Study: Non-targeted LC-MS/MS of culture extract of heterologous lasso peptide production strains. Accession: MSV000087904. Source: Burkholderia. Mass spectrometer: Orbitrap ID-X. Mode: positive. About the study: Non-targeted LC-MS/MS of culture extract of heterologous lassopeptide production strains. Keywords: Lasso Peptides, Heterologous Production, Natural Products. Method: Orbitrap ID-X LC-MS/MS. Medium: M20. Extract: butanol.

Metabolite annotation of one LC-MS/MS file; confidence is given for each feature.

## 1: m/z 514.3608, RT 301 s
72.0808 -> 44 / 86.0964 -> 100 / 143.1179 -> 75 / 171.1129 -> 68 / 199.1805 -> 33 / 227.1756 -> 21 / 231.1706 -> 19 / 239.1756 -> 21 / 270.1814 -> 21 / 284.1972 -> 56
Likely formula C25H47N5O6 ([M+H]+, ion C25H48N5O6+). (p = 0.93)

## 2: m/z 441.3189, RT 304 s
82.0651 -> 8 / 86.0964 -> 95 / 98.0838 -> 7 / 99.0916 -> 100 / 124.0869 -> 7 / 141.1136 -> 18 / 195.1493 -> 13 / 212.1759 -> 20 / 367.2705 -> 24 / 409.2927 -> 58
Composition C21H41N6O4+; not identified further. Likely class: Carboxylic acids and derivatives. (p = 0.98)

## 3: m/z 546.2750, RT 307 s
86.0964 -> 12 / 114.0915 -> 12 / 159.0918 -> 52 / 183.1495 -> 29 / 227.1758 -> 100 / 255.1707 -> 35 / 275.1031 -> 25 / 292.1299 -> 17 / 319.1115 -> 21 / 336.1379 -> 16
Likely formula C27H39N5O5S ([M+H]+, ion C27H40N5O5S+). Likely class: Polypeptides. (p = 1.00)

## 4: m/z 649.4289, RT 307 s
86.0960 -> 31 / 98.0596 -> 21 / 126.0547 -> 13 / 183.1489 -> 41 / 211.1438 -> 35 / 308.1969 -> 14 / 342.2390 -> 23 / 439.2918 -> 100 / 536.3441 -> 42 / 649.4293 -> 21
Likely formula C33H56N6O7 ([M+H]+, ion C33H57N6O7+). Likely class: Polypeptides. (p = 0.98)

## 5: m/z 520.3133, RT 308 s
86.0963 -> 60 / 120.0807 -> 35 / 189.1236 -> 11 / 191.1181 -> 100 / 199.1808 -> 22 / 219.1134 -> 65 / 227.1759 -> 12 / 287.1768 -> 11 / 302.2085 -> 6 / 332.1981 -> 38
Likely formula C26H41N5O6 ([M+H]+, ion C26H42N5O6+). Likely class: Polypeptides. (p = 0.94)

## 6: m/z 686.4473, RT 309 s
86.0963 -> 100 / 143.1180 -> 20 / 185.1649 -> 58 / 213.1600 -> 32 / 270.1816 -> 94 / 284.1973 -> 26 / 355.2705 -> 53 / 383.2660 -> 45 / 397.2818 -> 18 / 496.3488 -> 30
Likely formula C32H59N7O9 ([M+H]+, ion C32H60N7O9+). (p = 0.99)

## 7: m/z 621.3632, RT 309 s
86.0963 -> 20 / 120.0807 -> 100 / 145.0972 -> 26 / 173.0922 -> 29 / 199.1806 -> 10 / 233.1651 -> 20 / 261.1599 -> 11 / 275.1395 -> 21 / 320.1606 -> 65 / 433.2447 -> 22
Likely formula C30H48N6O8 ([M+H]+, ion C30H49N6O8+). Likely class: Polypeptides. (p = 1.00)

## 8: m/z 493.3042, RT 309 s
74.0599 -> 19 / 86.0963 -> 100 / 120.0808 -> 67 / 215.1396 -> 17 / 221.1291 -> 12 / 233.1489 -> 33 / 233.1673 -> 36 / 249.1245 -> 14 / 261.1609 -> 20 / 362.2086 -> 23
Likely formula C25H40N4O6 ([M+H]+, ion C25H41N4O6+). Likely class: Polypeptides. (p = 0.94)

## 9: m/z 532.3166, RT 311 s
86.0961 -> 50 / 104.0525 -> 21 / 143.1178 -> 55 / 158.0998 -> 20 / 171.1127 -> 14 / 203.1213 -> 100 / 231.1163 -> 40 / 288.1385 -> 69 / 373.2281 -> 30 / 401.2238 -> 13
Likely formula C24H45N5O6S ([M+H]+, ion C24H46N5O6S+). (p = 0.99)

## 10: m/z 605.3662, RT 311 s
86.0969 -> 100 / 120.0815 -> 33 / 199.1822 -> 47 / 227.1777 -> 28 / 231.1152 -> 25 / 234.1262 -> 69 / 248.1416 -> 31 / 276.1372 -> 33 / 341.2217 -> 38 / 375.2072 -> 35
Likely formula C30H48N6O7 ([M+H]+, ion C30H49N6O7+). (p = 0.99)

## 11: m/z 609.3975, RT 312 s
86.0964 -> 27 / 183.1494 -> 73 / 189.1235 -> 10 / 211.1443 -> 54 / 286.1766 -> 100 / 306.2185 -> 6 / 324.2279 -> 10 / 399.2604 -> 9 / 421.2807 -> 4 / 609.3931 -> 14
Likely formula C30H52N6O7 ([M+H]+, ion C30H53N6O7+). Likely class: Polypeptides. (p = 0.95)

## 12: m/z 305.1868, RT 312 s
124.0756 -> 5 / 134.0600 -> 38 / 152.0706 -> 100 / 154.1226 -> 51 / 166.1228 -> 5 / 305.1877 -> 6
Likely formula C17H24N2O3 ([M+H]+, ion C17H25N2O3+). Likely class: Pyridines and derivatives. (p = 0.89)

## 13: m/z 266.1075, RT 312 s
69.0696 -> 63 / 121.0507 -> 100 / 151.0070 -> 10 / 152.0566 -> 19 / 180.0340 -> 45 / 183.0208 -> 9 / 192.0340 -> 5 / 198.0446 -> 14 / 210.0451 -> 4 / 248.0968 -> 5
Likely formula C11H15N5OS ([M+H]+, ion C11H16N5OS+). Likely class: Imidazopyrimidines. (p = 0.94).
Structure candidates for C11H15N5OS [M+H]+, most likely first: CC(C)=CCNc1nc(S(C)=O)nc2nc[nH]c12 (in silico), p=0.21; not listed, p=0.79

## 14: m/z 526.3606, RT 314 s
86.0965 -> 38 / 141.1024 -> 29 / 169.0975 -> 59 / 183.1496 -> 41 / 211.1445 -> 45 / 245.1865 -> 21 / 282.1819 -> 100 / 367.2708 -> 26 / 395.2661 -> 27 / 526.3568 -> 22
Likely formula C26H47N5O6 ([M+H]+, ion C26H48N5O6+). Likely class: Polypeptides. (p = 0.98).
Structure candidates for C26H47N5O6 [M+H]+, most likely first: CC(C)CC(N)C(=O)N1CCCC1C(=O)NC(C)C(=O)NC(CC(C)C)C(=O)NC(CC(C)C)C(=O)O, p=0.13; not listed, p=0.87

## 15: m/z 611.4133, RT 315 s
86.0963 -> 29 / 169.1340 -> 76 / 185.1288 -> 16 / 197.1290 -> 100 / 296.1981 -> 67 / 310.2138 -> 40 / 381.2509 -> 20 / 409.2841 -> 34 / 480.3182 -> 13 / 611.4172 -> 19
Likely formula C30H54N6O7 ([M+H]+, ion C30H55N6O7+). Likely class: Polypeptides. (p = 0.94)

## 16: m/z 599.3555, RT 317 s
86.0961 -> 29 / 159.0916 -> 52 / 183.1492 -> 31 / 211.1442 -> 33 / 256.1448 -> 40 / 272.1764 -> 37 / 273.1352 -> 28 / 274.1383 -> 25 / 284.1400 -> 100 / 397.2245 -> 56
Likely formula C31H46N6O6 ([M+H]+, ion C31H47N6O6+). Likely class: Polypeptides. (p = 0.98)

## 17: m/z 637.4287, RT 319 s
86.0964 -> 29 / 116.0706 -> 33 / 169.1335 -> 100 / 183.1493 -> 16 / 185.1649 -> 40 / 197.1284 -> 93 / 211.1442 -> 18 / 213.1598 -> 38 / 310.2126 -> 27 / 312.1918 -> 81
Likely formula C32H56N6O7 ([M+H]+, ion C32H57N6O7+). Likely class: Polypeptides. (p = 0.98)

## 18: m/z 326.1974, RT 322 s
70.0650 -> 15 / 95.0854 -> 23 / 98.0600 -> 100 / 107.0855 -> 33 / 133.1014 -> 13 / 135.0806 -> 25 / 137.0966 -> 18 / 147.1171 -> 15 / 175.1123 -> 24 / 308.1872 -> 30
Composition C17H28NO5+; not identified further. (p = 1.00)

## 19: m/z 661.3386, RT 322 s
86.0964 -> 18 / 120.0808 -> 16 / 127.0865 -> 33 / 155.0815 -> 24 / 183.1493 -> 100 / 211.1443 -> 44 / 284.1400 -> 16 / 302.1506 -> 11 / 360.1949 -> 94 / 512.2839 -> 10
Likely formula C32H48N6O7S ([M+H]+, ion C32H49N6O7S+). Likely class: Polypeptides. (p = 0.95).
Structure candidates for C32H48N6O7S [M+H]+, most likely first: CSCCC(NC(=O)C(CC(C)C)NC(=O)C1CCCN1C(=O)C(Cc1ccccc1)NC(=O)C1CCCN1C(=O)CN)C(=O)O (in silico), p=0.16; CCC(C)C(NC(=O)C1CCCN1C(=O)C(Cc1ccccc1)NC(=O)C1CCCN1C(=O)CN)C(=O)NC(CCSC)C(=O)O (in silico), p=0.05; not listed, p=0.79

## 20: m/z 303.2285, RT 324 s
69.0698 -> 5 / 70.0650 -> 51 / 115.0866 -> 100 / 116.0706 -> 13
C15H30N2O4, [M+H]+: 3-hydroxydecanoyl ornithine or an isomer (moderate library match). CCCCCCCC(O)CC(=O)NC(CCCN)C(=O)O

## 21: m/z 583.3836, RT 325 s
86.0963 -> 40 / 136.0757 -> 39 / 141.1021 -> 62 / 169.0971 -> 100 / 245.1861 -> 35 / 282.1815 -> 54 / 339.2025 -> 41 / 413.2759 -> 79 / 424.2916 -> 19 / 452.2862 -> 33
Likely formula C28H50N6O7 ([M+H]+, ion C28H51N6O7+). (p = 1.00)

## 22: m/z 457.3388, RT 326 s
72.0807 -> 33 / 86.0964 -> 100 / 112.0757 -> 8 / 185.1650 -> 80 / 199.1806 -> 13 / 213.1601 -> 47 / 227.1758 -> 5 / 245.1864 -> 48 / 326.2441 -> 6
Likely formula C23H44N4O5 ([M+H]+, ion C23H45N4O5+). (p = 0.98)

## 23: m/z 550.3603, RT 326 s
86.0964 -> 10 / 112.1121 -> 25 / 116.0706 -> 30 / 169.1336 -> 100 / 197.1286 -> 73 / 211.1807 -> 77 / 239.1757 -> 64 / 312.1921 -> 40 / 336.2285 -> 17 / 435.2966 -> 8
Likely formula C28H47N5O6 ([M+H]+, ion C28H48N5O6+). Likely class: Carboxylic acids and derivatives. (p = 0.95)

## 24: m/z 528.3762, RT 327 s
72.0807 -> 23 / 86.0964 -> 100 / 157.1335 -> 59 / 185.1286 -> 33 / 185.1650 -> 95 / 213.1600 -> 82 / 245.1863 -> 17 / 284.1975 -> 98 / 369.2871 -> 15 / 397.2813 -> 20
Likely formula C26H49N5O6 ([M+H]+, ion C26H50N5O6+). Likely class: Carboxylic acids and derivatives. (p = 0.97)

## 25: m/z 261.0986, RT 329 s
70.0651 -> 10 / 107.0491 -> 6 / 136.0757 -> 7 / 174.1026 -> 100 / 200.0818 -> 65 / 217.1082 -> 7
Likely formula C12H12N4O3 ([M+H]+, ion C12H13N4O3+). (p = 0.77)

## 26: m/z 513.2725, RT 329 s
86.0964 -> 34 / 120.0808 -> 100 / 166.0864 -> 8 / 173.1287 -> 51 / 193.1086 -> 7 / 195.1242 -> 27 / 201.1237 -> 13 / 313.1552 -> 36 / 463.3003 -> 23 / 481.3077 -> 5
Likely formula C27H36N4O6 ([M+H]+, ion C27H37N4O6+). Likely class: Polypeptides. (p = 0.95).
Structure candidates for C27H36N4O6 [M+H]+, most likely first: CC(C)CC(NC(=O)C(N)CO)C(=O)NC(Cc1ccccc1)C(=O)NC(Cc1ccccc1)C(=O)O (in silico), p=0.08; CCC(C)C(NC(=O)C(N)CO)C(=O)NC(Cc1ccccc1)C(=O)NC(Cc1ccccc1)C(=O)O (in silico), p=0.04; not listed, p=0.88

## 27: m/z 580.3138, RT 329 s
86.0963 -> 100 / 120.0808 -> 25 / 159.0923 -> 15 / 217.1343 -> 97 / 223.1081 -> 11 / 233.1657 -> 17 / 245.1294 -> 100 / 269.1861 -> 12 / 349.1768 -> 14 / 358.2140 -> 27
Likely formula C31H41N5O6 ([M+H]+, ion C31H42N5O6+). Likely class: Polypeptides. (p = 0.91)

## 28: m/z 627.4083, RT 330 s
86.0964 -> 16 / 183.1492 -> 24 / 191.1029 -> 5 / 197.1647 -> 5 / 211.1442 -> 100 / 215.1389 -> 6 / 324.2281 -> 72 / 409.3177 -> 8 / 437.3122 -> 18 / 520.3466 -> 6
Likely formula C30H54N6O8 ([M+H]+, ion C30H55N6O8+). Likely class: Polypeptides. (p = 0.99)

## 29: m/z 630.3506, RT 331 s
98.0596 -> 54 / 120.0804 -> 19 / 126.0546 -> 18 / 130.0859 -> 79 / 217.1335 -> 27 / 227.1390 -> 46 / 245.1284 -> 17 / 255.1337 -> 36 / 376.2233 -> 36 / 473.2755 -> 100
Likely formula C32H47N5O8 ([M+H]+, ion C32H48N5O8+). Likely class: Polypeptides. (p = 0.99)

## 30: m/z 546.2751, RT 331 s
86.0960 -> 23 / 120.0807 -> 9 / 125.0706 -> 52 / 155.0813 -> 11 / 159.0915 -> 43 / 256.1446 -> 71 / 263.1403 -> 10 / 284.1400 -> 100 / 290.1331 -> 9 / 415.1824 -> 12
Likely formula C27H39N5O5S ([M+H]+, ion C27H40N5O5S+). Likely class: Polypeptides. (p = 0.99)
